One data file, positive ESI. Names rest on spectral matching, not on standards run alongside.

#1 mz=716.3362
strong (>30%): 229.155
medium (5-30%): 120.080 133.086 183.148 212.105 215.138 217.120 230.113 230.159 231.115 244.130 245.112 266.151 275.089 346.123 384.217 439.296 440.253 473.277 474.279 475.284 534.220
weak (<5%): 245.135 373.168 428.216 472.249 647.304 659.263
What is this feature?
C38H44F2N7O5+ fits the precursor and fragments; [M+H]+ of C38H43F2N7O5. Structure not assigned. RT 360 s.
Peak formulas, by exact mass: 229.155: C11H21N2O3+; 230.113: C9H16N3O4+; 647.304: C36H41F2N4O5+ (loss of C2H3N3)

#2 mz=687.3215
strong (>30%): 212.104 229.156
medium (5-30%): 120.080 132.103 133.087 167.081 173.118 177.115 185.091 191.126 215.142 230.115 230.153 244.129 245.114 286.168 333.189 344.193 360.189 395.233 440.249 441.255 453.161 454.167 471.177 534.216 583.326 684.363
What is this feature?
Ion C36H41F2N8O4+; neutral C36H40F2N8O4, RDBE 20; structure open. RT 391 s.
Peak formulas, by exact mass: 120.080: C8H10N+; 132.103: C6H14NO2+; 173.118: C9H17O3+; 229.156: C11H21N2O3+; 244.129: C10H18N3O4+; 534.216: C31H28N5O4+ (loss of C5H13F2N3)

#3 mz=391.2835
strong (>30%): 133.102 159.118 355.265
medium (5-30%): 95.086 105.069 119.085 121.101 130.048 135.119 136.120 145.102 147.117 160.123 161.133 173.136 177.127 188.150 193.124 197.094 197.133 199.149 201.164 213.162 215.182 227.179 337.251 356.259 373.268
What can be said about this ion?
Ion formula C24H39O4+; adduct and structure open. Likely class: Steroids and steroid derivatives. Estimated probability 1.00. RT 448 s.
Peak formulas, by exact mass: 95.086: C7H11+; 121.101: C9H13+; 133.102: C10H13+; 145.102: C11H13+; 147.117: C11H15+; 159.118: C12H15+; 161.133: C12H17+; 177.127: C12H17O+; 197.133: C15H17+ (loss of C9H22O4); 199.149: C15H19+ (loss of C9H20O4); 201.164: C15H21+ (loss of C9H18O4); 227.179: C17H23+ (loss of C7H16O4); 355.265: C24H35O2+ (loss of 2 H2O)

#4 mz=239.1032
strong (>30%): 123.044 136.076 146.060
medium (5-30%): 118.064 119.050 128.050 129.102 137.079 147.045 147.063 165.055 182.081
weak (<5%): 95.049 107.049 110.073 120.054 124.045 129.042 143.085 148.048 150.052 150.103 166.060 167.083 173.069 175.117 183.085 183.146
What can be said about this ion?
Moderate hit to Gly-Tyr, O=C(CN)NC(Cc1ccc(O)cc1)C(=O)O; C11H14N2O4 as [M+H]+. The formula is firmer than the structure. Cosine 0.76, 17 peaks. RT 105 s.
Peak formulas, by exact mass: 95.049: C6H7O+ (loss of C5H8N2O3); 107.049: C7H7O+ (loss of C4H8N2O3); 119.050: C8H7O+ (loss of C3H8N2O3); 123.044: C7H7O2+ (loss of C4H8N2O2); 136.076: C8H10NO+ (loss of C3H5NO3); 147.045: C9H7O2+ (loss of C2H8N2O2); 165.055: C9H9O3+ (loss of C2H6N2O); 182.081: C9H12NO3+ (loss of C2H3NO)

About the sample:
Sample origin: Staphylococcus aureus
Mass spectrometer: maXis
Sample metadata: medium: BHI with XAD16; treatment: monoculture; material: culture XAD16 extract; strain: JE2; extract: methanol-water (4:1); setting: anaerobic; method: C18 reversed phase, maXis Q-TOF, ESI positive
Dataset: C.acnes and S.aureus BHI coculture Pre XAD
